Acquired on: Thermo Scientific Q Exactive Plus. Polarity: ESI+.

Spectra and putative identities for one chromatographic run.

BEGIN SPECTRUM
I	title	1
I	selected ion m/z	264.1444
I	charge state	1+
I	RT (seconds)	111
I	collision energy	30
{70.0293, 12%} "C3H4NO+", {86.0966, 25%} "C5H12N+", {87.0318, 7%}, {98.0967, 8%} "C6H12N+", {104.0532, 16%}, {131.0576, 21%}, {150.0584, 14%}, {171.0759, 10%}
{182.1174, 23%} "C10H16NO2+ loss of CH6O4", {200.1281, 99%} "C10H18NO3+ loss of CH2O2 + H2O", {218.1389, 31%} "C10H20NO4+ loss of CH2O2", {228.1233, 57%} "C11H18NO4+ loss of 2 H2O", {246.1339, 100%} "C11H20NO5+ loss of H2O", {264.1437, 8%} "C11H22NO6+ precursor"
END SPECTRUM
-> Likely formula C11H21NO6 ([M+H]+, ion C11H22NO6+). Likely class: Carboxylic acids and derivatives.
Structure candidates for C11H21NO6 [M+H]+, most likely first: 0.19 CC(C)CC(NCC(=O)C(O)C(O)CO)C(=O)O | 0.06 CC(C)CC(NCC1(O)OCC(O)C1O)C(=O)O (in silico) | 0.75 something else

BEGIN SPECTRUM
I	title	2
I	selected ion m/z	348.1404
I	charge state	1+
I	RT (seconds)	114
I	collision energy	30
{70.0294, 22%} "C3H4NO+", {72.0813, 88%} "C4H10N+", {86.0968, 12%} "C5H12N+", {88.0395, 84%} "C3H6NO2+", {118.0863, 55%} "C5H12NO2+", {130.0500, 21%} "C5H8NO3+", {158.0454, 29%} "C6H8NO4+", {185.0557, 80%} "C7H9N2O4+"
{187.1080, 13%} "C8H15N2O3+", {203.0666, 35%} "C7H11N2O5+", {231.0610, 100%} "C8H11N2O6+", {233.1136, 21%} "C9H17N2O5+", {284.1227, 11%}, {348.1406, 23%} "C13H22N3O8+ precursor"
END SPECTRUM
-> Likely formula C13H21N3O8 ([M+H]+, ion C13H22N3O8+).
Structure candidates for C13H21N3O8 [M+H]+, most likely first: 0.47 Asp-Asp-Val, CC(C)C(NC(=O)C(CC(=O)O)NC(=O)C(N)CC(=O)O)C(=O)O | 0.53 something else

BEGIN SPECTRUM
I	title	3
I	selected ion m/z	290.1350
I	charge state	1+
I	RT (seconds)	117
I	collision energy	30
{70.0293, 26%} "C3H4NO+", {72.0813, 100%} "C4H10N+", {74.0241, 7%} "C2H4NO2+", {84.0447, 5%} "C4H6NO+", {99.0553, 11%} "C4H7N2O+", {118.0863, 53%} "C5H12NO2+", {127.0501, 34%} "C5H7N2O2+", {129.1024, 28%} "C6H13N2O+"
{145.0607, 33%} "C5H9N2O3+", {173.0560, 34%} "C6H9N2O4+", {175.1078, 25%} "C7H15N2O3+", {226.1190, 40%} "C10H16N3O3+ loss of CH2O2 + H2O", {272.1244, 14%} "C11H18N3O5+ loss of H2O", {290.1360, 18%} "C11H20N3O6+ precursor"
END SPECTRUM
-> Likely formula C11H19N3O6 ([M+H]+, ion C11H20N3O6+). Likely class: Polypeptides.
Structure candidates for C11H19N3O6 [M+H]+, most likely first: 0.43 Asp-Gly-Val, CC(C)C(NC(=O)CNC(=O)C(N)CC(=O)O)C(=O)O | 0.57 something else

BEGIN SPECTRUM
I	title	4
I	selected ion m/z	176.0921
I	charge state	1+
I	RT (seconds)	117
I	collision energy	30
{56.0502, 24%} "C3H6N+", {57.0344, 15%} "C3H5O+", {74.0606, 70%} "C3H8NO+", {102.0551, 69%} "C4H8NO2+ loss of C3H6O2", {113.0707, 6%}, {120.0450, 6%}, {120.0657, 100%} "C4H10NO3+ loss of C3H4O", {128.9513, 14%}
{135.9464, 6%}, {146.9616, 14%}, {148.9776, 7%}, {149.0234, 51%}, {158.0815, 12%} "C7H12NO3+ loss of H2O", {159.0774, 9%}
END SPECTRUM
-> Likely formula C7H13NO4 ([M+H]+, ion C7H14NO4+). Likely class: Carboxylic acids and derivatives.

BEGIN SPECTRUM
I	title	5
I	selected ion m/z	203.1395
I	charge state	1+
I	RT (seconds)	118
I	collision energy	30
{60.0450, 2%}, {69.0340, 3%}, {84.0448, 5%} "C4H6NO+", {86.0966, 100%} "C5H12N+", {87.0443, 3%}, {97.0285, 46%} "C5H5O2+", {99.0443, 3%}, {126.0554, 3%}
{130.0501, 8%} "C5H8NO3+ loss of C4H11N", {132.1019, 3%}, {138.0553, 4%}, {144.0661, 3%}, {148.0605, 3%}, {203.1425, 13%}
END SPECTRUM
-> Ion formula C9H19N2O3+; adduct and structure open. Likely class: Carboxylic acids and derivatives.

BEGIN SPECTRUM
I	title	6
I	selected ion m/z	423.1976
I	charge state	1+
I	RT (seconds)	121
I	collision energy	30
{86.0966, 26%} "C5H12N+", {135.0805, 7%} "C9H11O+", {148.0605, 8%} "C5H10NO4+", {164.1076, 33%} "C10H14NO+", {196.1330, 10%} "C11H18NO2+", {212.1278, 9%} "C11H18NO3+", {226.0712, 7%} "C10H12NO5+", {230.1386, 15%} "C11H20NO4+"
{261.1445, 10%} "C11H21N2O5+", {339.1555, 100%} "C16H23N2O6+ loss of CH8O4", {369.1654, 14%} "C17H25N2O7+ loss of 3 H2O", {387.1759, 73%} "C17H27N2O8+ loss of 2 H2O", {405.1884, 24%} "C17H29N2O9+ loss of H2O", {423.1976, 27%} "C17H31N2O10+ precursor"
END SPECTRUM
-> Likely formula C17H30N2O10 ([M+H]+, ion C17H31N2O10+). Likely class: Carboxylic acids and derivatives.
Structure candidates for C17H30N2O10 [M+H]+, most likely first: 0.14 CC(C)CC(NCC(=O)C(O)C(O)C(O)CO)C(=O)NC(CCC(=O)O)C(=O)O (in silico) | 0.05 N-Fructosyl isoleucylglutamate, CCC(C)C(NCC1(O)OCC(O)C(O)C1O)C(=O)NC(CCC(=O)O)C(=O)O | 0.03 CCC(C)C(NCC(=O)C(O)C(O)C(O)CO)C(=O)NC(CCC(=O)O)C(=O)O (in silico) | 0.78 something else

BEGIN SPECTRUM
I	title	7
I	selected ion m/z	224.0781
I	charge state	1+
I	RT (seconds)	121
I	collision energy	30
{58.0658, 7%}, {60.0814, 5%}, {70.0102, 3%}, {79.0545, 9%}, {91.0544, 2%}, {93.0700, 33%}, {121.0648, 20%}, {155.9749, 7%}
{156.9829, 3%}, {165.0549, 35%}, {177.9562, 6%}, {178.0724, 100%} "C7H8N5O+ loss of CH2O2", {200.9725, 13%}, {224.0784, 37%} "C8H10N5O3+ precursor"
END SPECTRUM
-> Likely formula C8H9N5O3 ([M+H]+, ion C8H10N5O3+).
Structure candidates for C8H9N5O3 [M+H]+, most likely first: 0.49 2-[(6-oxo-1,7-dihydropurin-2-yl)amino]propanoic acid, CC(Nc1nc2nc[nH]c2c(=O)[nH]1)C(=O)O | 0.08 N2-Carboxyethyl-guanine, O=C(O)CCNc1nc2nc[nH]c2c(=O)[nH]1 | 0.43 something else

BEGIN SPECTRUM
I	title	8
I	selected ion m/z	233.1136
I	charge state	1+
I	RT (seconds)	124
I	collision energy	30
{72.0813, 100%} "C4H10N+", {74.0606, 22%} "C3H8NO+", {86.0969, 23%} "C5H12N+", {88.0394, 68%} "C3H6NO2+", {118.0865, 69%} "C5H12NO2+", {127.0872, 26%} "C6H11N2O+", {142.0863, 19%} "C7H12NO2+ loss of C2H5NO3", {152.0709, 44%} "C8H10NO2+ loss of CH7NO3"
{160.0607, 23%} "C6H10NO4+ loss of C3H7NO", {170.0811, 14%} "C8H12NO3+ loss of CH5NO2", {175.1312, 16%}, {187.1076, 86%} "C8H15N2O3+ loss of CH2O2", {198.0756, 53%} "C9H12NO4+ loss of H2O + NH3", {233.1137, 20%} "C9H17N2O5+ precursor"
END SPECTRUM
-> Likely formula C9H16N2O5 ([M+H]+, ion C9H17N2O5+). Likely class: Carboxylic acids and derivatives.
Structure candidates for C9H16N2O5 [M+H]+, most likely first: 0.18 Aspartyl-Valine, CC(C)C(NC(=O)C(N)CC(=O)O)C(=O)O | 0.82 something else

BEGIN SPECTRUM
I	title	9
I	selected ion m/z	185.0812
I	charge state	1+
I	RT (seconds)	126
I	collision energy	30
{59.0498, 71%} "C3H7O+", {69.0341, 85%} "C4H5O+", {69.0704, 51%} "C5H9+", {81.0337, 62%} "C5H5O+", {84.0445, 34%}, {87.0443, 49%} "C4H7O2+ loss of C5H6O2", {99.0440, 97%} "C5H7O2+ loss of C4H6O2", {109.0285, 44%} "C6H5O2+ loss of C3H8O2"
{116.9722, 65%}, {117.9796, 60%}, {126.0549, 45%}, {127.0390, 63%} "C6H7O3+ loss of C3H6O", {127.0752, 100%} "C7H11O2+ loss of C2H2O2", {185.0801, 36%} "C9H13O4+ precursor"
END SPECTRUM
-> Ion formula C9H13O4+; adduct and structure open.

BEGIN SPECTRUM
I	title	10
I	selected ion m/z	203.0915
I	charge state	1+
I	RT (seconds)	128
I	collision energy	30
{59.0498, 4%}, {69.0342, 4%}, {84.0447, 3%}, {85.0288, 3%}, {86.0969, 2%}, {87.0442, 5%} "C4H7O2+", {97.0285, 100%} "C5H5O2+", {98.0319, 2%}
{99.0443, 4%}, {117.0547, 4%}, {126.0552, 2%}, {127.0392, 5%} "C6H7O3+ loss of C3H8O2", {130.0501, 4%}, {203.0911, 2%} "C9H15O5+ precursor"
END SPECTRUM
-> Ion formula C9H15O5+; adduct and structure open.

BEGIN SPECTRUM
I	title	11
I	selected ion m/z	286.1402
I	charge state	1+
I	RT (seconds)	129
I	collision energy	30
{70.0657, 46%} "C4H8N+", {112.0758, 100%} "C6H10NO+", {113.0790, 3%}, {129.0656, 1%}, {140.0707, 80%} "C7H10NO2+", {141.0740, 3%}, {147.0764, 2%}, {157.0974, 6%} "C7H13N2O2+"
{240.1340, 1%}, {268.1294, 1%}, {286.1403, 8%} "C12H20N3O5+ precursor"
END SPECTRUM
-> Likely formula C12H19N3O5 ([M+H]+, ion C12H20N3O5+). Likely class: Carboxylic acids and derivatives.
Structure candidates for C12H19N3O5 [M+H]+, most likely first: 0.15 CC(=O)N1CCCC1C(=O)NC(CCC(N)=O)C(=O)O (in silico) | 0.85 something else

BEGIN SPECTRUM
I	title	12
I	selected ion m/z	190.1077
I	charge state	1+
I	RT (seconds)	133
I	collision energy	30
{60.0451, 8%} "C2H6NO+", {84.0811, 41%} "C5H10N+", {85.0650, 63%} "C5H9O+", {87.0443, 14%} "C4H7O2+", {92.0572, 6%}, {102.0913, 64%} "C5H12NO+ loss of C3H4O3", {116.9658, 9%}, {139.9828, 9%}
{144.1021, 100%} "C7H14NO2+ loss of CH2O2", {148.0968, 22%} "C6H14NO3+ loss of C2H2O", {162.0542, 7%}, {167.9770, 24%}
END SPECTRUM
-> Ion formula C8H16NO4+; adduct and structure open.

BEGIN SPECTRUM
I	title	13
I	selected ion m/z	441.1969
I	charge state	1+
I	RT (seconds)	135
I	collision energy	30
{59.0499, 18%} "C3H7O+", {69.0339, 5%} "C4H5O+", {85.0287, 57%} "C4H5O2+", {97.0284, 100%} "C5H5O2+", {113.0597, 10%} "C6H9O2+", {117.0548, 9%} "C5H9O3+", {127.0392, 9%} "C6H7O3+", {143.0702, 95%} "C7H11O3+"
{185.0800, 6%}, {203.0919, 19%} "C9H15O5+", {304.2069, 6%}
END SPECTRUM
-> Ion formula C18H33O12+; adduct and structure open.

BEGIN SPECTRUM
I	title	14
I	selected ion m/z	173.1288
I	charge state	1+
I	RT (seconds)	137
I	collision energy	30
{72.0450, 7%} "C3H6NO+", {72.0813, 23%} "C4H10N+", {86.0967, 8%} "C5H12N+ loss of C3H5NO2", {90.9476, 1%}, {113.1076, 3%} "C6H13N2+ loss of C2H4O2", {114.0915, 100%} "C6H12NO+ from *CCCCNC(C)=O", {115.0950, 3%}, {118.0654, 2%}
{131.1180, 53%} "C6H15N2O+ loss of C2H2O", {132.0810, 3%}, {155.1180, 1%} "C8H15N2O+ loss of H2O", {156.1387, 4%}, {159.1049, 1%}, {173.1286, 10%} "C8H17N2O2+ precursor"
END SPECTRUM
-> [M+H]+, C8H16N2O2, CC(=O)NCCCCNC(C)=O, N-(4-acetamidobutyl)acetamide [level 2]. Compound class: Organic acids and derivatives > Carboxylic acids and derivatives.

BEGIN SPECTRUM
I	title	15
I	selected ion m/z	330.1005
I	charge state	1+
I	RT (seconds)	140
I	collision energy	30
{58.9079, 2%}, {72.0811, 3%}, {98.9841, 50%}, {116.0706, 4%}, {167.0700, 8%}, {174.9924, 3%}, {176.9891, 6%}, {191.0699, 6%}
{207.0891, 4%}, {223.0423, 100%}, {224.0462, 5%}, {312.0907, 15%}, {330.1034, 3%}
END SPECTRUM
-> No annotation.

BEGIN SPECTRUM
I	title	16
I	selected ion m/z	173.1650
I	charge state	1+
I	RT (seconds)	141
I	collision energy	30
{72.0449, 6%} "C3H6NO+", {72.0813, 19%} "C4H10N+", {86.0967, 10%} "C5H12N+ loss of C4H9NO", {103.1232, 1%}, {113.1075, 5%} "C6H13N2+ loss of C3H8O", {114.0914, 100%} "C6H12NO+ loss of C3H9N", {115.0951, 2%}, {131.1180, 52%} "C6H15N2O+ loss of C3H6"
{132.0806, 3%}, {132.1215, 1%}, {149.9405, 1%}, {156.1387, 3%}, {173.1653, 5%} "C9H21N2O+ precursor"
END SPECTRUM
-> Likely formula C9H20N2O ([M+H]+, ion C9H21N2O+). Likely class: Carboximidic acids and derivatives.
Structure candidates for C9H20N2O [M+H]+, most likely first: 0.10 N-(5-aminopentyl)butanamide, CCCC(=O)NCCCCCN (in silico) | 0.09 N-(5-aminopentyl)-2-methylpropanamide, CC(C)C(=O)NCCCCCN | 0.81 something else

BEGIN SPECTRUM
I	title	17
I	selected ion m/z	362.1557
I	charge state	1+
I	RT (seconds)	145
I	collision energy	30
{72.0813, 37%} "C4H10N+", {84.0445, 30%} "C4H6NO+", {88.0395, 30%} "C3H6NO2+", {102.0550, 44%} "C4H8NO2+", {118.0860, 33%} "C5H12NO2+", {157.0610, 16%} "C6H9N2O3+", {181.0602, 31%} "C8H9N2O3+", {183.1126, 10%} "C9H15N2O2+"
{185.0554, 9%} "C7H9N2O4+", {199.0710, 24%} "C8H11N2O4+", {217.0821, 86%} "C8H13N2O5+", {245.0767, 100%} "C9H13N2O6+", {344.1451, 11%} "C14H22N3O7+ loss of H2O", {362.1551, 17%} "C14H24N3O8+ precursor"
END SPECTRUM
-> Likely formula C14H23N3O8 ([M+H]+, ion C14H24N3O8+).
Structure candidates for C14H23N3O8 [M+H]+, most likely first: 0.48 Asp-Glu-Val, CC(C)C(NC(=O)C(CCC(=O)O)NC(=O)C(N)CC(=O)O)C(=O)O | 0.52 something else

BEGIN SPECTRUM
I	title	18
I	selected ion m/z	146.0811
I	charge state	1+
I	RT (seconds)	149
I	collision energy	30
{57.0340, 21%} "C3H5O+ loss of C3H7NO2", {65.0003, 21%}, {90.0550, 100%} "C3H8NO2+ loss of C3H4O", {94.0476, 23%}, {103.0530, 23%}
END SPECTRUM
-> Ion formula C6H12NO3+; adduct and structure open. Likely class: Carboxylic acids and derivatives.

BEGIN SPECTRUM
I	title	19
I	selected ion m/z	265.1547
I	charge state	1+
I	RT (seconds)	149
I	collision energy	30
{53.0158, 7%}, {100.0755, 15%} "C5H10NO+", {104.1043, 7%}, {120.0807, 100%} "C8H10N+", {166.0862, 40%} "C9H12NO2+ loss of C5H9NO", {176.0156, 52%}, {177.0536, 11%}, {211.2580, 9%}
{238.0154, 19%}, {265.1553, 9%} "C14H21N2O3+ precursor"
END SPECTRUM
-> Likely formula C14H20N2O3 ([M+H]+, ion C14H21N2O3+). Likely class: Carboxylic acids and derivatives.
Structure candidates for C14H20N2O3 [M+H]+, most likely first: 0.14 2-(4-aminopentanoylamino)-3-phenylpropanoic acid, CC(N)CCC(=O)NC(Cc1ccccc1)C(=O)O | 0.14 2-(5-aminopentanoylamino)-3-phenylpropanoic acid, NCCCCC(=O)NC(Cc1ccccc1)C(=O)O | 0.04 2-[(4-amino-2-methylbutanoyl)amino]-3-phenylpropanoic acid, CC(CCN)C(=O)NC(Cc1ccccc1)C(=O)O | 0.68 something else

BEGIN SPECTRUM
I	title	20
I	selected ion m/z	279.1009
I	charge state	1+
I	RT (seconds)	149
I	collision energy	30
{56.0501, 21%} "C3H6N+", {61.0112, 7%} "C2H5S+", {84.0446, 41%} "C4H6NO+", {102.0549, 8%} "C4H8NO2+ from *CCC(N)C(=O)O", {104.0529, 66%} "C4H10NS+", {130.0500, 14%} "C5H8NO3+ from *C(=O)CCC(N)C(=O)O", {133.0318, 51%} "C5H9O2S+ from *C(CCSC)C(=O)O", {149.0235, 21%}
{150.0585, 100%} "C5H12NO2S+ from *NC(CCSC)C(=O)O", {151.0613, 3%}, {168.0659, 6%} "C8H10NO3+", {216.0692, 8%} "C9H14NO3S+ loss of CH5NO2", {262.0740, 8%} "C10H16NO5S+ loss of NH3", {279.1011, 23%} "C10H19N2O5S+ precursor"
END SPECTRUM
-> [M+H]+ of gamma-Glutamylmethionine (C10H18N2O5S); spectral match. N(C(=O)CCC(N)C(=O)O)C(CCSC)C(=O)O. Compound class: Organic acids and derivatives > Carboxylic acids and derivatives.
